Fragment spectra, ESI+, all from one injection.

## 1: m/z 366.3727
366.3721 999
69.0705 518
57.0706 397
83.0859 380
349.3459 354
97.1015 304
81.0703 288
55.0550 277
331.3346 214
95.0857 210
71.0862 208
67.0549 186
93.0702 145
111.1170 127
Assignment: Composition C24H48NO+; not identified further. Likely class: Fatty Acyls. Elutes at 9.7 min.
Peak assignments: 366.3721 C24H48NO+ (precursor); 349.3459 C24H45O+ loss of NH3; 111.1170 C8H15+; 97.1015 C7H13+; 95.0857 C7H11+; 93.0702 C7H9+; 83.0859 C6H11+; 81.0703 C6H9+; 71.0862 C5H11+; 69.0705 C5H9+; 67.0549 C5H7+; 57.0706 C4H9+; 55.0550 C4H7+

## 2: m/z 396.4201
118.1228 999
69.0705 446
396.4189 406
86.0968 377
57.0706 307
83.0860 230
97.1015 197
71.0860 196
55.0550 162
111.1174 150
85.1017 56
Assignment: C26H54NO+; most likely C26H53NO as [M+H]+. No structure assigned. Elutes at 8.4 min.
Peak assignments: 396.4189 C26H54NO+ (precursor); 118.1228 C6H16NO+; 111.1174 C8H15+; 97.1015 C7H13+; 86.0968 C5H12N+; 85.1017 C6H13+; 83.0860 C6H11+; 71.0860 C5H11+; 69.0705 C5H9+; 57.0706 C4H9+; 55.0550 C4H7+

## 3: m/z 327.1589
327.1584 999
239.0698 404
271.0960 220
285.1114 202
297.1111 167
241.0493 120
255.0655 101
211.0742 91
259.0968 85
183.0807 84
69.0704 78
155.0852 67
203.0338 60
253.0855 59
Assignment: C20H23O4+; most likely C20H22O4 as [M+H]+. No structure assigned. Elutes at 6.9 min.
Possible structures for C20H22O4 [M+H]+ (probability): Dentatin, C=CC(C)(C)c1c2c(c(OC)c3ccc(=O)oc13)C=CC(C)(C)O2: 0.29; C=CC(C)(C)c1c(OC)c2c(c3ccc(=O)oc13)OC(C)(C)C=C2: 0.17; other: 0.54
Peak assignments: 327.1584 C20H23O4+ (precursor); 271.0960 C16H15O4+ loss of C4H8; 259.0968 C15H15O4+ loss of C5H8; 255.0655 C15H11O4+ loss of C5H12; 253.0855 C16H13O3+ loss of C4H10O; 241.0493 C14H9O4+ loss of C6H14; 239.0698 C15H11O3+ loss of C5H12O; 203.0338 C11H7O4+; 183.0807 C13H11O+; 155.0852 C12H11+; 69.0704 C5H9+

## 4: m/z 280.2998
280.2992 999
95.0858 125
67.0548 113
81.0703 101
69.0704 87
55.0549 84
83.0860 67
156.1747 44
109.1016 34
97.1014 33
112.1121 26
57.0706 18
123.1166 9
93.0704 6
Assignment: Level 3: related to the [M+H]+ ion of 2-methyl-6-tridecylpiperidine, CCCCCCCCCCCCCC1CCCC(C)N1, with -H2 (-2.0157 Da). Ion C19H38N+, neutral C19H37N. Likely change: two fewer hydrogens (one more ring or double bond). The scaffold is a hypothesis. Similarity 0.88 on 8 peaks. Elutes at 6.1 min.
Peak assignments: 280.2992 C19H38N+ (precursor); 109.1016 C8H13+; 97.1014 C7H13+; 95.0858 C7H11+; 83.0860 C6H11+; 81.0703 C6H9+; 69.0704 C5H9+; 67.0548 C5H7+; 57.0706 C4H9+; 55.0549 C4H7+

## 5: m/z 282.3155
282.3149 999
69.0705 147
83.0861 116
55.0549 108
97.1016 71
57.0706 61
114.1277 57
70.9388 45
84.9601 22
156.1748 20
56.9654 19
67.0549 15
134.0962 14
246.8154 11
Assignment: Composition C19H40N+; not identified further. Elutes at 6.4 min.
Peak assignments: 282.3149 C19H40N+ (precursor); 156.1748 C10H22N+; 114.1277 C7H16N+; 97.1016 C7H13+; 83.0861 C6H11+; 69.0705 C5H9+; 67.0549 C5H7+; 57.0706 C4H9+; 55.0549 C4H7+

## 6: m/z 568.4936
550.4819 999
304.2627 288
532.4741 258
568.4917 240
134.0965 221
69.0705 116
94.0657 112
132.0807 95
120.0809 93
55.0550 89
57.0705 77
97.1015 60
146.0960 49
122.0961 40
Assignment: Best ion formula, uncertain: C34H66NO5+. Elutes at 6.8 min.
Peak assignments: 568.4917 C34H66NO5+ (precursor); 550.4819 C34H64NO4+ loss of H2O; 532.4741 C34H62NO3+ loss of 2 H2O; 146.0960 C10H12N+; 134.0965 C9H12N+; 132.0807 C9H10N+; 122.0961 C8H12N+; 120.0809 C8H10N+; 97.1015 C7H13+; 94.0657 C6H8N+; 69.0705 C5H9+; 57.0705 C4H9+; 55.0550 C4H7+

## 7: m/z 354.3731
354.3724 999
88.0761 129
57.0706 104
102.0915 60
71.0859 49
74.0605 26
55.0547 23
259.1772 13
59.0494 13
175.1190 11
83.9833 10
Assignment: C23H48NO+; most likely C23H47NO as [M+H]+. No structure assigned. Likely class: Fatty Acyls. Elutes at 10.0 min.
Possible structures for C23H47NO [M+H]+ (probability): tricosanamide, CCCCCCCCCCCCCCCCCCCCCCC(N)=O: 0.49; other: 0.51
Peak assignments: 354.3724 C23H48NO+ (precursor); 102.0915 C5H12NO+; 88.0761 C4H10NO+; 74.0605 C3H8NO+; 71.0859 C5H11+; 59.0494 C3H7O+; 57.0706 C4H9+; 55.0547 C4H7+

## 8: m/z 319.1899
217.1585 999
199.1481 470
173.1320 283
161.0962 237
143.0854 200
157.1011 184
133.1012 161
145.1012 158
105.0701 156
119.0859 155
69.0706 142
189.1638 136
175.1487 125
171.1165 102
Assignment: Composition C19H27O4+; not identified further. Elutes at 6.2 min.
Peak assignments: 217.1585 C15H21O+; 199.1481 C15H19+; 189.1638 C14H21+; 175.1487 C13H19+; 173.1320 C13H17+; 171.1165 C13H15+; 161.0962 C11H13O+; 157.1011 C12H13+; 145.1012 C11H13+; 143.0854 C11H11+; 133.1012 C10H13+; 119.0859 C9H11+; 105.0701 C8H9+; 69.0706 C5H9+

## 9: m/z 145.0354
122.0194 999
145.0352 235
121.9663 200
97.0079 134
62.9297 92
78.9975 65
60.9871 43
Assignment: No annotation. Elutes at 6.4 min.

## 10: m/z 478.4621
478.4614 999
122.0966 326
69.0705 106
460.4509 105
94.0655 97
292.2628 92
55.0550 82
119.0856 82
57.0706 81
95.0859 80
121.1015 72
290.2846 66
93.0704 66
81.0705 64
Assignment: Best ion formula, uncertain: C31H60NO2+. Elutes at 7.5 min.
Peak assignments: 478.4614 C31H60NO2+ (precursor); 460.4509 C31H58NO+ loss of H2O; 290.2846 C20H36N+; 122.0966 C8H12N+; 121.1015 C9H13+; 119.0856 C9H11+; 95.0859 C7H11+; 94.0655 C6H8N+; 93.0704 C7H9+; 81.0705 C6H9+; 69.0705 C5H9+; 57.0706 C4H9+; 55.0550 C4H7+

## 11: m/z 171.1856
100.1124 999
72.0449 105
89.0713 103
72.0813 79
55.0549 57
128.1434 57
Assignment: C10H23N2+; most likely C10H22N2 as [M+H]+. No structure assigned. Elutes at 12.1 min.
Peak assignments: 128.1434 C8H18N+ loss of C2H5N; 100.1124 C6H14N+ loss of C4H9N; 72.0813 C4H10N+ loss of C6H13N; 55.0549 C4H7+

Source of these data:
Instrument: Q Exactive Plus
Preparation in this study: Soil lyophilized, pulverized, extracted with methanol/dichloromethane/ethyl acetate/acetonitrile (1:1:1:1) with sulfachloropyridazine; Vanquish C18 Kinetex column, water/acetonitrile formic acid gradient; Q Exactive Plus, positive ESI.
Sample: method: C18 reverse phase, positive mode, Q Exactive Plus; setting: city: Rancho Cordova; state: CA; material: backyard soil; extract: methanol/dichloromethane/ethyl acetate/acetonitrile 1:1:1:1
Project: Universtiy of Oklahoma USA soils 2019
Keywords: soil, citizen science
MassIVE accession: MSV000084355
